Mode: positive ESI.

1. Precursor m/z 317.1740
81.0699 7 C6H9+
90.0551 14
117.0701 4
129.0699 17 C10H9+
141.0699 24 C11H9+
143.0857 11 C11H11+
144.0891 9
155.0857 24 C12H11+
165.0704 5 C13H9+
169.1013 18 C13H13+
179.0855 10
181.1015 10 C14H13+
183.1168 11 C14H15+
192.0934 3
197.0959 6 C14H13O+
197.1326 48 C15H17+
207.1171 30 C16H15+
225.1277 100 C16H17O+ loss of C3H8O3
228.1471 5
233.0574 4
Annotation: Likely formula C19H24O4 ([M+H]+, ion C19H25O4+). Estimated probability 0.92. Eluted at 3.8 min.
Possible structures for C19H24O4 [M+H]+ (probability): COC(=O)C1c2ccccc2C2(C)CCCC(C)(C(=O)OC)C12, p=0.08 | dimethyl 2-butyl-3-phenylcyclopent-3-ene-1,1-dicarboxylate, CCCCC1C(c2ccccc2)=CCC1(C(=O)OC)C(=O)OC, p=0.04 | something else, p=0.88

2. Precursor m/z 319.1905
128.0624 4
143.0856 100 C11H11+
145.1013 5 C11H13+
167.0855 3
171.0805 6 C12H11O+
181.1013 3
199.1476 4
209.1325 20 C16H17+
227.1432 39 C16H19O+ loss of C3H8O3
301.1796 3
Annotation: The ion is C19H27O4+. Estimated probability 0.99. Eluted at 3.8 min.

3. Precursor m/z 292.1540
141.0697 4
155.0854 5 C12H11+
157.0649 16 C11H9O+
167.0856 19 C13H11+
169.1013 4 C13H13+
171.0800 7 C12H11O+
173.0600 4 C11H9O2+
178.0781 3
179.0854 5 C14H11+
183.0807 5 C13H11O+
183.1164 6 C14H15+
185.0963 11 C13H13O+
193.1013 10 C15H13+ loss of CH9NO4
195.0804 24 C14H11O+ loss of C2H11NO3
197.0965 5 C14H13O+ loss of C2H9NO3
211.1117 9 C15H15O+ loss of CH7NO3
213.0910 100 C14H13O2+ loss of C2H9NO2
221.0955 5 C16H13O+ loss of H9NO3
239.1070 7 C16H15O2+ loss of 2 H2O + NH3
Annotation: The ion is C16H22NO4+. Estimated probability 1.00. Eluted at 3.9 min.

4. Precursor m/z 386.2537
76.0396 23 C2H6NO2+
81.0699 6 C6H9+
91.0540 8 C7H7+
93.0701 7 C7H9+
95.0856 9 C7H11+
107.0854 6 C8H11+
119.0850 7 C9H11+
121.1010 8 C9H13+
131.0853 19 C10H11+
133.1013 28 C10H13+
145.1016 8 C11H13+
147.1167 8 C11H15+
149.0965 16 C10H13O+
157.1011 15 C12H13+
159.1160 8 C12H15+
163.1113 5 C11H15O+
171.1173 7 C13H15+
173.1328 16 C13H17+
239.1786 7 C18H23+
257.1900 24 C18H25O+
275.1724 6
275.2003 95 C18H27O2+
286.2158 8 C19H28NO+
304.2269 99 C19H30NO2+ loss of CH6O4
322.2383 47 C19H32NO3+ loss of CH2O2 + H2O
332.2209 18 C20H30NO3+ loss of 3 H2O
350.2328 100 C20H32NO4+ loss of 2 H2O
368.2433 8 C20H34NO5+ loss of H2O
Annotation: Likely formula C20H35NO6 ([M+H]+, ion C20H36NO6+). Class: Carboxylic acids and derivatives. Estimated probability 0.99. Eluted at 3.9 min.

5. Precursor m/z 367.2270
79.0544 38 C6H7+
81.0699 52 C6H9+
91.0544 56 C7H7+
93.0699 43 C7H9+
95.0856 55 C7H11+
105.0699 80 C8H9+
117.0701 63 C9H9+
119.0492 30 C8H7O+
129.0700 77 C10H9+
131.0856 83 C10H11+
133.0648 37 C9H9O+
141.0701 34 C11H9+
143.0857 54 C11H11+
145.1009 46 C11H13+
155.0856 57 C12H11+
157.1014 65 C12H13+
167.0857 46 C13H11+
169.1013 53 C13H13+
171.1168 33 C13H15+
173.1322 30 C13H17+
181.1016 58 C14H13+
183.1167 31 C14H15+
197.1324 38 C15H17+
213.1640 38 C16H21+
237.1638 38 C18H21+
255.1746 28 C18H23O+
349.2155 62 C24H29O2+ loss of H2O
367.2269 100 C24H31O3+ precursor
Annotation: The ion is C24H31O3+. Estimated probability 1.00. Eluted at 4.3 min.

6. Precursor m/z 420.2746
79.0544 35 C6H7+
81.0702 44 C6H9+
91.0544 36 C7H7+
93.0701 48 C7H9+
95.0854 27 C7H11+
97.1012 52 C7H13+
105.0699 31 C8H9+
117.0699 79 C9H9+
119.0856 25 C9H11+
121.1013 25 C9H13+
123.0440 27 C7H7O2+
129.0698 65 C10H9+
131.0856 100 C10H11+
143.0857 39 C11H11+
145.1013 35 C11H13+
155.0856 43 C12H11+
157.1013 47 C12H13+
167.0856 48 C13H11+
169.1014 51 C13H13+
171.1166 27 C13H15+
181.1012 39 C14H13+
183.1167 23 C14H15+
195.1170 28 C15H15+
197.1324 31 C15H17+
207.1165 49 C16H15+
227.1796 22 C17H23+
349.2173 27 C24H29O2+ loss of H9NO3
367.2271 27 C24H31O3+ loss of 2 H2O + NH3
Annotation: The ion is C24H38NO5+. Estimated probability 1.00. Eluted at 4.4 min.

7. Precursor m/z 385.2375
79.0545 23 C6H7+
81.0701 36 C6H9+
91.0543 20 C7H7+
93.0701 19 C7H9+
95.0492 26 C6H7O+
95.0855 17 C7H11+
97.1013 90 C7H13+
117.0699 69 C9H9+
119.0856 22 C9H11+
123.0442 32 C7H7O2+
129.0699 62 C10H9+
131.0856 100 C10H11+
143.0858 22 C11H11+
145.0649 18 C10H9O+
145.1012 22 C11H13+
147.0807 18 C10H11O+
155.0857 28 C12H11+
157.1017 40 C12H13+
167.0857 44 C13H11+
169.1014 49 C13H13+
171.1171 23 C13H15+
181.1013 26 C14H13+
197.1326 25 C15H17+
207.1171 51 C16H15+
225.1280 21 C16H17O+
227.1793 22 C17H23+
235.1114 18
253.1232 18 C17H17O2+
Annotation: The ion is C24H33O4+. Estimated probability 1.00. Eluted at 4.4 min.

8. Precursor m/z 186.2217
84.9599 15
85.1013 26 C6H13+
102.9704 2
115.9540 2
125.0435 1
162.9696 1
186.2218 100 C12H28N+ precursor
Annotation: The ion is C12H28N+. Estimated probability 0.99. Eluted at 4.5 min.

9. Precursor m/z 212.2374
83.0857 31 C6H11+
88.9527 15
97.1013 23 C7H13+
106.9633 2
111.1171 5 C8H15+
129.9792 3
147.9896 4
212.2374 100 C14H30N+ precursor
Annotation: The ion is C14H30N+. Estimated probability 1.00. Eluted at 4.8 min.

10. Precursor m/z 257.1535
81.0700 3
129.0698 12 C10H9+
141.0699 28 C11H9+
143.0857 12 C11H11+
155.0856 30 C12H11+
165.0698 6
169.1013 20 C13H13+ loss of C4H8O2
179.0854 8 C14H11+ loss of C3H10O2
181.1015 11 C14H13+ loss of C3H8O2
183.0810 7 C13H11O+ loss of C4H10O
183.1169 47 C14H15+ loss of C3H6O2
197.0964 5 C14H13O+ loss of C3H8O
197.1325 29 C15H17+ loss of C2H4O2
207.1170 33 C16H15+ loss of CH6O2
225.1276 100 C16H17O+ loss of CH4O
257.1542 9 C17H21O2+ precursor
Annotation: The ion is C17H21O2+. Estimated probability 0.99. Eluted at 4.8 min.

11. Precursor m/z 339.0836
126.0371 5 C6H8NS+
158.0636 7 C7H12NOS+
160.0428 62 C6H10NO2S+
180.0479 8 C9H10NOS+
186.0584 100 C8H12NO2S+
190.0322 73 C10H8NOS+
220.0461 3
222.0043 3 C10H8NOS2+
339.0834 70 C15H19N2O3S2+ precursor
Annotation: [M+H]+ of C15H18N2O3S2. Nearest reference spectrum Pyochelin Methyl Ester, COC(=O)C1CSC(C2CSC(c3ccccc3O)=N2)N1C; the fit is partial, so an isomer is as likely. Compound class: Carboxylic acids and derivatives. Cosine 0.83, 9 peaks. Eluted at 5.0 min.

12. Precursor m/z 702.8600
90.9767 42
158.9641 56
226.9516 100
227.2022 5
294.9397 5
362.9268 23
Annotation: Unassigned. Eluted at 7.2 min.

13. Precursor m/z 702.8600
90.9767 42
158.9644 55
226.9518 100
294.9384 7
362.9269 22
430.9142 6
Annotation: Not annotated. Eluted at 7.4 min.

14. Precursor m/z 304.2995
80.0497 14 C5H6N+
90.9765 1
91.0544 14 C7H7+
212.2373 10 C14H30N+ loss of C7H8
226.9016 1
304.2997 100 C21H38N+ precursor
Annotation: The ion is C21H38N+. Class: Benzene and substituted derivatives. Estimated probability 1.00. Eluted at 7.7 min.

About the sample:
Organism: Pseudomonas sp. 1606 and Bacillus
Mass spectrometer: Q Exactive
Study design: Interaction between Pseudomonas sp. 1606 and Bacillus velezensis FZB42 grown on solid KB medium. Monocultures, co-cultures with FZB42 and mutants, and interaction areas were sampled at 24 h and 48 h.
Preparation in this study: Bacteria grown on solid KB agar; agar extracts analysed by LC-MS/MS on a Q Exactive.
Strain: FZB42
Time: 48 h
Data set: Pseud Bac interaction
Repository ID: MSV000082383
